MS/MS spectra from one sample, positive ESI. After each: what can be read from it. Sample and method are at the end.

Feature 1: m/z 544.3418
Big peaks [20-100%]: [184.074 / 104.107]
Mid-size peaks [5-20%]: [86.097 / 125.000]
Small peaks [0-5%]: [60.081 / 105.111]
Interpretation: Lipid: LPC 20:4 (C28H50NO7P, [M+H]+). Retention 5.1 min.
Assigned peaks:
  86.097: C5H12N+
  104.107: C5H14NO+
  125.000: C2H6O4P+
  184.074: C5H15NO4P+

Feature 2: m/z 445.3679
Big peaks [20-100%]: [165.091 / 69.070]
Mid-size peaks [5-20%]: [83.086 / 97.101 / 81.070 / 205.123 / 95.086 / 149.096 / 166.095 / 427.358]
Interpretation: Ion formula C29H49O3+; adduct and structure open. Class: Prenol lipids. Confidence 1.00. Retention 6.7 min.
Assigned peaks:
  69.070: C5H9+
  81.070: C6H9+
  83.086: C6H11+
  95.086: C7H11+
  97.101: C7H13+
  149.096: C10H13O+
  165.091: C10H13O2+
  205.123: C13H17O2+
  427.358: C29H47O2+ (H2O lost)

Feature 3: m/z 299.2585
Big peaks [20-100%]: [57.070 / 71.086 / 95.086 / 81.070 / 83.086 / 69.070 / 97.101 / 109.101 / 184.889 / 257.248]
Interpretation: Ion formula C18H35O3+; adduct and structure open. Class: Fatty Acyls. Confidence 1.00. Retention 6.9 min.
Assigned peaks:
  57.070: C4H9+
  69.070: C5H9+
  71.086: C5H11+
  81.070: C6H9+
  83.086: C6H11+
  95.086: C7H11+
  97.101: C7H13+
  109.101: C8H13+ (C10H22O3 lost)
  257.248: C16H33O2+ (C2H2O lost)

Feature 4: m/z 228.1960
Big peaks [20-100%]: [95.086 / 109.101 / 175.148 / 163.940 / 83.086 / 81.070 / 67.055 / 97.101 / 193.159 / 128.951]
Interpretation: Ion formula C13H26NO2+; adduct and structure open. Confidence 1.00. Retention 4.0 min.
Assigned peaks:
  67.055: C5H7+ (C8H19NO2 lost)
  81.070: C6H9+ (C7H17NO2 lost)
  83.086: C6H11+ (C7H15NO2 lost)
  95.086: C7H11+ (C6H15NO2 lost)
  97.101: C7H13+ (C6H13NO2 lost)
  109.101: C8H13+ (C5H13NO2 lost)
  175.148: C13H19+ (2 H2O + NH3 lost)
  193.159: C13H21O+ (H2O + NH3 lost)

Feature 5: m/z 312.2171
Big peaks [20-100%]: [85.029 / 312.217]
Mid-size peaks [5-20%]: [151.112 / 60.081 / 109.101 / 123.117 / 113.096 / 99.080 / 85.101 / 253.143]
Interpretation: [M+H]+ of CAR 10:2, C17H29NO4 (rule-based lipid annotation). Retention 3.6 min.
Assigned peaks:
  60.081: C3H10N+
  85.029: C4H5O2+
  85.101: C6H13+
  99.080: C6H11O+
  109.101: C8H13+
  113.096: C7H13O+ (C10H17NO3 lost)
  123.117: C9H15+ (C8H15NO4 lost)
  151.112: C10H15O+ (C7H15NO3 lost)
  253.143: C14H21O4+ (C3H9N lost)
  312.217: C17H30NO4+ precursor

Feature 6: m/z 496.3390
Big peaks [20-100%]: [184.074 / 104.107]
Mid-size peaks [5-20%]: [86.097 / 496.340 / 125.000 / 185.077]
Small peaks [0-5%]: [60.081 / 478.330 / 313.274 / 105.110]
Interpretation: Fragments are those of a lysophosphatidylcholine. Mass fits LPC 16:0, C24H50NO7P, as [M+H]+. Retention 5.5 min.
Assigned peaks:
  60.081: C3H10N+
  86.097: C5H12N+
  104.107: C5H14NO+
  125.000: C2H6O4P+
  184.074: C5H15NO4P+
  496.340: C24H51NO7P+ precursor

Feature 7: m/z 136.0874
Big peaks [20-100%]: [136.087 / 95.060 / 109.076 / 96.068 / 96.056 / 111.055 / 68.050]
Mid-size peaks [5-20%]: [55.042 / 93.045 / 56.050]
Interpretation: Ion formula C7H10N3+; adduct and structure open. Confidence 0.94. Retention 7.1 min.
Assigned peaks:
  56.050: C3H6N+ (C4H4N2 lost)
  68.050: C4H6N+ (C3H4N2 lost)
  93.045: C5H5N2+ (C2H5N lost)
  95.060: C5H7N2+ (C2H3N lost)
  96.056: C4H6N3+ (C3H4 lost)
  109.076: C6H9N2+ (HCN lost)
  136.087: C7H10N3+ precursor

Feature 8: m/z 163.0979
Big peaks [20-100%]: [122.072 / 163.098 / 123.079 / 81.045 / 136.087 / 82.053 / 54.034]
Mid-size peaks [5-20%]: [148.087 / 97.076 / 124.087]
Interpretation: Ion formula C8H11N4+; adduct and structure open. Confidence 1.00. Retention 7.1 min.
Assigned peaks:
  54.034: C3H4N+ (C5H7N3 lost)
  81.045: C4H5N2+ (C4H6N2 lost)
  97.076: C5H9N2+ (C3H2N2 lost)
  122.072: C6H8N3+ (C2H3N lost)
  123.079: C6H9N3+•
  124.087: C6H10N3+ (C2HN lost)
  136.087: C7H10N3+ (HCN lost)
  163.098: C8H11N4+ precursor

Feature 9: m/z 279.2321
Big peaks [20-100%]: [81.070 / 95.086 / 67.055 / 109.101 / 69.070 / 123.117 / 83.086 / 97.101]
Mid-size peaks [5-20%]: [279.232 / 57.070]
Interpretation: Ion formula C18H31O2+; adduct and structure open. Class: Fatty Acyls. Confidence 1.00. Retention 7.1 min.
Assigned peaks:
  57.070: C4H9+
  67.055: C5H7+
  69.070: C5H9+
  81.070: C6H9+ (C12H22O2 lost)
  83.086: C6H11+ (C12H20O2 lost)
  95.086: C7H11+ (C11H20O2 lost)
  97.101: C7H13+ (C11H18O2 lost)
  109.101: C8H13+ (C10H18O2 lost)
  123.117: C9H15+ (C9H16O2 lost)
  279.232: C18H31O2+ precursor

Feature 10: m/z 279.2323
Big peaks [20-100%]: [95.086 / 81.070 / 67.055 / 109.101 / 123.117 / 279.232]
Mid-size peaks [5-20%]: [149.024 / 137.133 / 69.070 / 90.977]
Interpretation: Ion formula C18H31O2+; adduct and structure open. Class: Fatty Acyls. Confidence 1.00. Retention 6.2 min.
Assigned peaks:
  67.055: C5H7+
  69.070: C5H9+
  81.070: C6H9+ (C12H22O2 lost)
  95.086: C7H11+ (C11H20O2 lost)
  109.101: C8H13+ (C10H18O2 lost)
  123.117: C9H15+ (C9H16O2 lost)
  137.133: C10H17+ (C8H14O2 lost)
  279.232: C18H31O2+ precursor

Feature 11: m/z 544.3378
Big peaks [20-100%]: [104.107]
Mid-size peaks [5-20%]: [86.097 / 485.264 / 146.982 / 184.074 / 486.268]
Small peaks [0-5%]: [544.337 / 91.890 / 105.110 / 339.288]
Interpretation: Tentative: LPC 18:1 (C26H52NO7P, [M+Na]+). The chain is known only by its carbons and double bonds. Retention 5.5 min.
Assigned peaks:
  86.097: C5H12N+
  104.107: C5H14NO+
  146.982: C2H5NaO4P+
  339.288: C19H40NaO3+
  485.264: C23H43NaO7P+ (C3H9N lost)
  544.337: C26H52NNaO7P+ precursor

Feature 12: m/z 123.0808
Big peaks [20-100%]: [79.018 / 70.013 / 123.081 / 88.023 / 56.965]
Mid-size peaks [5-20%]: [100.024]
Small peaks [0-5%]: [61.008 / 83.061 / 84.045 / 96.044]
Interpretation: C8H11O+; most likely C8H10O as [M+H]+. No structure assigned. Confidence 0.98. Retention 3.2 min.
Assigned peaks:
  79.018: C5H3O+ (C3H8 lost)
  123.081: C8H11O+ precursor

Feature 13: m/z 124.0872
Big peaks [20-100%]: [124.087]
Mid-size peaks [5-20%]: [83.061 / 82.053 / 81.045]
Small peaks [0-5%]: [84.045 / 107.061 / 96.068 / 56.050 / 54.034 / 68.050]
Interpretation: Ion formula C6H10N3+; adduct and structure open. Confidence 1.00. Retention 7.2 min.
Assigned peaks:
  54.034: C3H4N+ (C3H6N2 lost)
  56.050: C3H6N+ (C3H4N2 lost)
  68.050: C4H6N+ (C2H4N2 lost)
  81.045: C4H5N2+ (C2H5N lost)
  83.061: C4H7N2+ (C2H3N lost)
  107.061: C6H7N2+ (NH3 lost)
  124.087: C6H10N3+ precursor

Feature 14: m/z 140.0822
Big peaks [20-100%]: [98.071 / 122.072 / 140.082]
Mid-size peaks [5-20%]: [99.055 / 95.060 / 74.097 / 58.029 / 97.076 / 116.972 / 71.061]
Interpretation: C6H10N3O+; most likely C6H9N3O as [M+H]+. No structure assigned. Confidence 0.95. Retention 7.4 min.
Assigned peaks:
  58.029: C2H4NO+ (C4H6N2 lost)
  71.061: C3H7N2+ (C3H3NO lost)
  95.060: C5H7N2+ (CH3NO lost)
  97.076: C5H9N2+ (HNCO lost)
  98.071: C4H8N3+ (C2H2O lost)
  99.055: C4H7N2O+ (C2H3N lost)
  122.072: C6H8N3+ (H2O lost)
  140.082: C6H10N3O+ precursor

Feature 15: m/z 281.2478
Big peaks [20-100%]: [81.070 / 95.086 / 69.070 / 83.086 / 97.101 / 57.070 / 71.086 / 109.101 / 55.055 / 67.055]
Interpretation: Ion formula C18H33O2+; adduct and structure open. Confidence 1.00. Retention 7.0 min.
Assigned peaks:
  55.055: C4H7+
  57.070: C4H9+
  67.055: C5H7+
  69.070: C5H9+
  71.086: C5H11+
  81.070: C6H9+
  83.086: C6H11+ (C12H22O2 lost)
  95.086: C7H11+ (C11H22O2 lost)
  97.101: C7H13+ (C11H20O2 lost)
  109.101: C8H13+ (C10H20O2 lost)

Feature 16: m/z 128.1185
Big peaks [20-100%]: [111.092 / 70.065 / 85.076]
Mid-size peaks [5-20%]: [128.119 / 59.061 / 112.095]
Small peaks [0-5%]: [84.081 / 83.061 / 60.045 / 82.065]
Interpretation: Ion formula C6H14N3+; adduct and structure open. Confidence 1.00. Retention 7.3 min.
Ranked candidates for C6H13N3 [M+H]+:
  0.10 2-(2-methyl-4,5-dihydroimidazol-1-yl)ethanamine, CC1=NCCN1CCN
  0.90 other
Assigned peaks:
  59.061: C2H7N2+ (C4H7N lost)
  70.065: C4H8N+ (C2H6N2 lost)
  84.081: C5H10N+ (CH4N2 lost)
  85.076: C4H9N2+ (C2H5N lost)
  111.092: C6H11N2+ (NH3 lost)
  128.119: C6H14N3+ precursor

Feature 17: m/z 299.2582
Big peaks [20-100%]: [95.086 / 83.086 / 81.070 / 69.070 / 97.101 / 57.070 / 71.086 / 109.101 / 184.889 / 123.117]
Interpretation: Ion formula C18H35O3+; adduct and structure open. Confidence 1.00. Retention 6.6 min.
Assigned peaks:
  57.070: C4H9+
  69.070: C5H9+
  71.086: C5H11+
  81.070: C6H9+
  83.086: C6H11+
  95.086: C7H11+
  97.101: C7H13+
  109.101: C8H13+ (C10H22O3 lost)
  123.117: C9H15+ (C9H20O3 lost)

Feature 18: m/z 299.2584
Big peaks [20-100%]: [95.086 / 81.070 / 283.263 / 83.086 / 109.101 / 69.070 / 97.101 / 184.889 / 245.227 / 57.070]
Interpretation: Ion formula C18H35O3+; adduct and structure open. Confidence 1.00. Retention 6.3 min.
Assigned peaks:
  57.070: C4H9+
  69.070: C5H9+
  81.070: C6H9+
  83.086: C6H11+
  95.086: C7H11+
  97.101: C7H13+
  109.101: C8H13+ (C10H22O3 lost)
  245.227: C18H29+ (3 H2O lost)

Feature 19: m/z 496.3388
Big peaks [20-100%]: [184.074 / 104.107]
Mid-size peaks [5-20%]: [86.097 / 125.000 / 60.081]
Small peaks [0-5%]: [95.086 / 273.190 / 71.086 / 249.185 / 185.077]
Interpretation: Level 3: LPC 16:0 | C24H50NO7P | [M+H]+. Retention 5.6 min.
Assigned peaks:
  60.081: C3H10N+
  86.097: C5H12N+
  104.107: C5H14NO+
  125.000: C2H6O4P+
  184.074: C5H15NO4P+

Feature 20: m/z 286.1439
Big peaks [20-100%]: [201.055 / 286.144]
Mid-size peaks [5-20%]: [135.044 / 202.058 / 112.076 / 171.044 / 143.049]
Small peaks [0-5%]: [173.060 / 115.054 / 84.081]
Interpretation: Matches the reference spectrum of Piperine. Formula C17H19NO3, ion [M+H]+, structure O=C(C=CC=Cc1ccc2c(c1)OCO2)N1CCCCC1. (Alkaloids and derivatives). Retention 4.6 min.
Assigned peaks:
  84.081: C5H10N+ tetrahydropyridinium (piperidine type)
  112.076: C6H10NO+ (C11H10O2 lost)
  115.054: C9H7+ (C8H13NO3 lost)
  135.044: C8H7O2+ (C9H13NO lost)
  143.049: C10H7O+ (C7H13NO2 lost)
  171.044: C11H7O2+ (C6H13NO lost)
  173.060: C11H9O2+ (C6H11NO lost)
  201.055: C12H9O3+ (C5H11N lost)
  286.144: C17H20NO3+ precursor

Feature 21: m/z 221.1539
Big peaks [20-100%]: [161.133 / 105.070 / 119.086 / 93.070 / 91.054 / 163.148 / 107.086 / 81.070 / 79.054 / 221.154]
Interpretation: Ion formula C14H21O2+; adduct and structure open. Confidence 0.99. Retention 6.6 min.
Assigned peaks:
  79.054: C6H7+ (C8H14O2 lost)
  81.070: C6H9+ (C8H12O2 lost)
  91.054: C7H7+ (C7H14O2 lost)
  93.070: C7H9+ (C7H12O2 lost)
  105.070: C8H9+ (C6H12O2 lost)
  107.086: C8H11+ (C6H10O2 lost)
  119.086: C9H11+ (C5H10O2 lost)
  161.133: C12H17+ (C2H4O2 lost)
  163.148: C12H19+ (C2H2O2 lost)
  221.154: C14H21O2+ precursor

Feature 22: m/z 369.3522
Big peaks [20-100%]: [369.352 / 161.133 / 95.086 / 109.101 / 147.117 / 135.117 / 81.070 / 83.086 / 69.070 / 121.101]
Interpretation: Ion formula C27H45+; adduct and structure open. Class: Steroids and steroid derivatives. Confidence 1.00. Retention 7.0 min.
Assigned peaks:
  69.070: C5H9+
  81.070: C6H9+
  83.086: C6H11+
  95.086: C7H11+
  109.101: C8H13+
  121.101: C9H13+
  135.117: C10H15+
  147.117: C11H15+
  161.133: C12H17+
  369.352: C27H45+ precursor

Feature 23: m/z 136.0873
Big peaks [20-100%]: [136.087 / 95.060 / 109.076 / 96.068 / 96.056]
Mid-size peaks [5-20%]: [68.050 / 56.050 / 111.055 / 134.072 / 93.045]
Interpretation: Ion formula C7H10N3+; adduct and structure open. Confidence 0.94. Retention 7.3 min.
Assigned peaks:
  56.050: C3H6N+ (C4H4N2 lost)
  68.050: C4H6N+ (C3H4N2 lost)
  93.045: C5H5N2+ (C2H5N lost)
  95.060: C5H7N2+ (C2H3N lost)
  96.056: C4H6N3+ (C3H4 lost)
  109.076: C6H9N2+ (HCN lost)
  136.087: C7H10N3+ precursor

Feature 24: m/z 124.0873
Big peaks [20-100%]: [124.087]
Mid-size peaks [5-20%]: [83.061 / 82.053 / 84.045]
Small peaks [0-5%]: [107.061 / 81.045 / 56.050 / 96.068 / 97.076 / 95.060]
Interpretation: Ion formula C6H10N3+; adduct and structure open. Confidence 1.00. Retention 6.8 min.
Assigned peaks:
  56.050: C3H6N+ (C3H4N2 lost)
  81.045: C4H5N2+ (C2H5N lost)
  83.061: C4H7N2+ (C2H3N lost)
  95.060: C5H7N2+ (CH3N lost)
  97.076: C5H9N2+ (HCN lost)
  107.061: C6H7N2+ (NH3 lost)
  124.087: C6H10N3+ precursor

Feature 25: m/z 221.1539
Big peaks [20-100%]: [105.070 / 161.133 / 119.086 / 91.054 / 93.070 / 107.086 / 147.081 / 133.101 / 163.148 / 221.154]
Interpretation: Ion formula C14H21O2+; adduct and structure open. Confidence 0.99. Retention 6.3 min.
Assigned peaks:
  91.054: C7H7+ (C7H14O2 lost)
  93.070: C7H9+ (C7H12O2 lost)
  105.070: C8H9+ (C6H12O2 lost)
  107.086: C8H11+ (C6H10O2 lost)
  119.086: C9H11+ (C5H10O2 lost)
  133.101: C10H13+ (C4H8O2 lost)
  147.081: C10H11O+ (C4H10O lost)
  161.133: C12H17+ (C2H4O2 lost)
  163.148: C12H19+ (C2H2O2 lost)
  221.154: C14H21O2+ precursor

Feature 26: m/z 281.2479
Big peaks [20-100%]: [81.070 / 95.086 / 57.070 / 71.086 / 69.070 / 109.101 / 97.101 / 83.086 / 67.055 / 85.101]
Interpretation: Ion formula C18H33O2+; adduct and structure open. Confidence 1.00. Retention 6.1 min.
Assigned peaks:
  57.070: C4H9+
  67.055: C5H7+
  69.070: C5H9+
  71.086: C5H11+
  81.070: C6H9+
  83.086: C6H11+ (C12H22O2 lost)
  85.101: C6H13+ (C12H20O2 lost)
  95.086: C7H11+ (C11H22O2 lost)
  97.101: C7H13+ (C11H20O2 lost)
  109.101: C8H13+ (C10H20O2 lost)

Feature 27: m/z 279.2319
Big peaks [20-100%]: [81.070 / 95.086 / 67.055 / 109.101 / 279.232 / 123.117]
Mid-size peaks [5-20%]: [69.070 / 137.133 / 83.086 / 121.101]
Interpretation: Ion formula C18H31O2+; adduct and structure open. Class: Fatty Acyls. Confidence 1.00. Retention 7.3 min.
Assigned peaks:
  67.055: C5H7+
  69.070: C5H9+
  81.070: C6H9+ (C12H22O2 lost)
  83.086: C6H11+ (C12H20O2 lost)
  95.086: C7H11+ (C11H20O2 lost)
  109.101: C8H13+ (C10H18O2 lost)
  121.101: C9H13+ (C9H18O2 lost)
  123.117: C9H15+ (C9H16O2 lost)
  137.133: C10H17+ (C8H14O2 lost)
  279.232: C18H31O2+ precursor

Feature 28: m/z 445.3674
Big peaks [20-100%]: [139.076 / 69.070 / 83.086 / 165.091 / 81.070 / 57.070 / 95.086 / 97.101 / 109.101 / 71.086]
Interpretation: Ion formula C29H49O3+; adduct and structure open. Confidence 0.98. Retention 7.1 min.
Ranked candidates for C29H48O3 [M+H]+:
  0.06 CC(=CC(=O)c1c(C)c(O)c(C)c(C)c1O)CCCC(C)CCCC(C)CCCC(C)C
  0.03 CC(=CCC1=C(C)C(=O)C2(C)OC2(C)C1=O)CCCC(C)CCCC(C)CCCC(C)C
  0.03 Cc1c(C)c2c(c(C=O)c1O)CCC(C)(CCCC(C)CCCC(C)CCCC(C)C)O2
  0.03 Cc1cc2c(c(C)c1O)C(=O)CC(C)(CCCC(C)CCCC(C)CCCCC(C)C)O2 (in silico)
  0.85 other
Assigned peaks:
  57.070: C4H9+
  69.070: C5H9+
  71.086: C5H11+
  81.070: C6H9+
  83.086: C6H11+
  95.086: C7H11+
  97.101: C7H13+
  109.101: C8H13+
  139.076: C8H11O2+
  165.091: C10H13O2+

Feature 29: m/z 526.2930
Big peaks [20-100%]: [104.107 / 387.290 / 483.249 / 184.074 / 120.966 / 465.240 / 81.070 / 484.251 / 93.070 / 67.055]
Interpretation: Ion formula C25H46NNaO7P+; adduct and structure open. Class: Glycerophospholipids. This ion alone may not settle the call. Confidence 0.91. Retention 5.2 min.
Assigned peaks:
  67.055: C5H7+
  81.070: C6H9+
  93.070: C7H9+
  104.107: C5H14NO+
  483.249: C23H41NaO7P+ (C2H5N lost)

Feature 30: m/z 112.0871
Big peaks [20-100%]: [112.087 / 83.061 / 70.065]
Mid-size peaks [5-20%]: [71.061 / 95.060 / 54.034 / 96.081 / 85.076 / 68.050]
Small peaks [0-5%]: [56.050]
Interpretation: Ion formula C5H10N3+; adduct and structure open. Confidence 1.00. Retention 7.4 min.
Assigned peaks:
  54.034: C3H4N+ (C2H6N2 lost)
  56.050: C3H6N+ (C2H4N2 lost)
  68.050: C4H6N+ (CH4N2 lost)
  70.065: C4H8N+ (CH2N2 lost)
  71.061: C3H7N2+ (C2H3N lost)
  83.061: C4H7N2+ (CH3N lost)
  85.076: C4H9N2+ (HCN lost)
  95.060: C5H7N2+ (NH3 lost)
  112.087: C5H10N3+ precursor

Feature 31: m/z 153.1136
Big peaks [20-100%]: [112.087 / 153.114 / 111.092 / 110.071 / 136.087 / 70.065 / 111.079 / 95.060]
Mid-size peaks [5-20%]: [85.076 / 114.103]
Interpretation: Ion formula C7H13N4+; adduct and structure open. Confidence 1.00. Retention 7.4 min.
Assigned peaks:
  70.065: C4H8N+ (C3H5N3 lost)
  85.076: C4H9N2+ (C3H4N2 lost)
  95.060: C5H7N2+ (C2H6N2 lost)
  110.071: C5H8N3+ (C2H5N lost)
  111.092: C6H11N2+ (CH2N2 lost)
  112.087: C5H10N3+ (C2H3N lost)
  114.103: C5H12N3+ (C2HN lost)
  136.087: C7H10N3+ (NH3 lost)
  153.114: C7H13N4+ precursor

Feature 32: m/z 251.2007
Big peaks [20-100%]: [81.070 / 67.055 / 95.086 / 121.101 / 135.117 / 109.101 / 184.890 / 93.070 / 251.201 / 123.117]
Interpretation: Ion formula C16H27O2+; adduct and structure open. Class: Fatty Acyls. Confidence 1.00. Retention 6.8 min.
Assigned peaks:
  67.055: C5H7+ (C11H20O2 lost)
  81.070: C6H9+ (C10H18O2 lost)
  93.070: C7H9+ (C9H18O2 lost)
  95.086: C7H11+ (C9H16O2 lost)
  109.101: C8H13+ (C8H14O2 lost)
  121.101: C9H13+ (C7H14O2 lost)
  123.117: C9H15+ (C7H12O2 lost)
  135.117: C10H15+ (C6H12O2 lost)
  251.201: C16H27O2+ precursor

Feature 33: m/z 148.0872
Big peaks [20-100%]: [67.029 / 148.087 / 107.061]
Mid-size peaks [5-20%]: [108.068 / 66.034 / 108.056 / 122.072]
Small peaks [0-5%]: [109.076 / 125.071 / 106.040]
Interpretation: Ion formula C8H10N3+; adduct and structure open. Confidence 1.00. Retention 7.3 min.
Ranked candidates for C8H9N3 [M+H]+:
  0.19 5,7-dimethylimidazo[1,2-a]pyrimidine, Cc1cc(C)n2ccnc2n1
  0.81 other
Assigned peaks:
  66.034: C4H4N+ (C4H6N2 lost)
  67.029: C3H3N2+ (C5H7N lost)
  107.061: C6H7N2+ (C2H3N lost)
  108.056: C5H6N3+ (C3H4 lost)
  108.068: C6H8N2+•
  109.076: C6H9N2+ (C2HN lost)
  122.072: C6H8N3+ (C2H2 lost)
  148.087: C8H10N3+ precursor

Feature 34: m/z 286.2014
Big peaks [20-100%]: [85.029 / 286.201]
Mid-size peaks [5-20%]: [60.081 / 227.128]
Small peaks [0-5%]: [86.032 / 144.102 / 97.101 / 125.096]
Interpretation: Ion formula C15H28NO4+; adduct and structure open. Class: Fatty Acyls. Confidence 1.00. Retention 3.3 min.
Assigned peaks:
  60.081: C3H10N+
  85.029: C4H5O2+
  227.128: C12H19O4+ (C3H9N lost)
  286.201: C15H28NO4+ precursor

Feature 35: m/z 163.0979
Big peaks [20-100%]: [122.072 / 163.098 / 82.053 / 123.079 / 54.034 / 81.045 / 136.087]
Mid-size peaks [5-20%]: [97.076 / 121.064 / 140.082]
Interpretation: Ion formula C8H11N4+; adduct and structure open. Confidence 1.00. Retention 7.3 min.
Assigned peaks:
  54.034: C3H4N+ (C5H7N3 lost)
  81.045: C4H5N2+ (C4H6N2 lost)
  97.076: C5H9N2+ (C3H2N2 lost)
  121.064: C6H7N3+•
  122.072: C6H8N3+ (C2H3N lost)
  123.079: C6H9N3+•
  136.087: C7H10N3+ (HCN lost)
  163.098: C8H11N4+ precursor

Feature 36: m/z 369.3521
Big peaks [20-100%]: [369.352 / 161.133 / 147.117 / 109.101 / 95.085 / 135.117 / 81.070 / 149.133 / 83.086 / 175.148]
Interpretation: Ion formula C27H45+; adduct and structure open. Class: Steroids and steroid derivatives. Confidence 1.00. Retention 6.7 min.
Assigned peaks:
  81.070: C6H9+
  83.086: C6H11+
  95.085: C7H11+
  109.101: C8H13+
  135.117: C10H15+
  147.117: C11H15+
  149.133: C11H17+
  161.133: C12H17+
  175.148: C13H19+ (C14H26 lost)
  369.352: C27H45+ precursor

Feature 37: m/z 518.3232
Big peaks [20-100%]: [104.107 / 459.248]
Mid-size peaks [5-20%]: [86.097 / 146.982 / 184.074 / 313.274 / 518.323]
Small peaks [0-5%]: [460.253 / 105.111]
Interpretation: [M+Na]+ of LPC 16:0, C24H50NO7P; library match, given at the level the spectrum supports. Retention 5.3 min.
Assigned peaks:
  86.097: C5H12N+
  104.107: C5H14NO+
  146.982: C2H5NaO4P+
  313.274: C19H37O3+
  459.248: C21H41NaO7P+ (C3H9N lost)
  518.323: C24H50NNaO7P+ precursor

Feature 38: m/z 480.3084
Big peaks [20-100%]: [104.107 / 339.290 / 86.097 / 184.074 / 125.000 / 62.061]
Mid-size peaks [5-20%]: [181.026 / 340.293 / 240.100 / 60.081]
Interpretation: Ion formula C23H47NO7P+; adduct and structure open. Class: Glycerophospholipids. Confidence 1.00. Retention 5.4 min.
Assigned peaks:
  60.081: C3H10N+
  62.061: C2H8NO+
  86.097: C5H12N+
  104.107: C5H14NO+
  125.000: C2H6O4P+
  181.026: C5H10O5P+
  184.074: C5H15NO4P+
  240.100: C8H19NO5P+
  339.290: C21H39O3+ (C2H8NO4P lost)

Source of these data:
Organism: Homo sapiens
MS platform: Q Exactive
Study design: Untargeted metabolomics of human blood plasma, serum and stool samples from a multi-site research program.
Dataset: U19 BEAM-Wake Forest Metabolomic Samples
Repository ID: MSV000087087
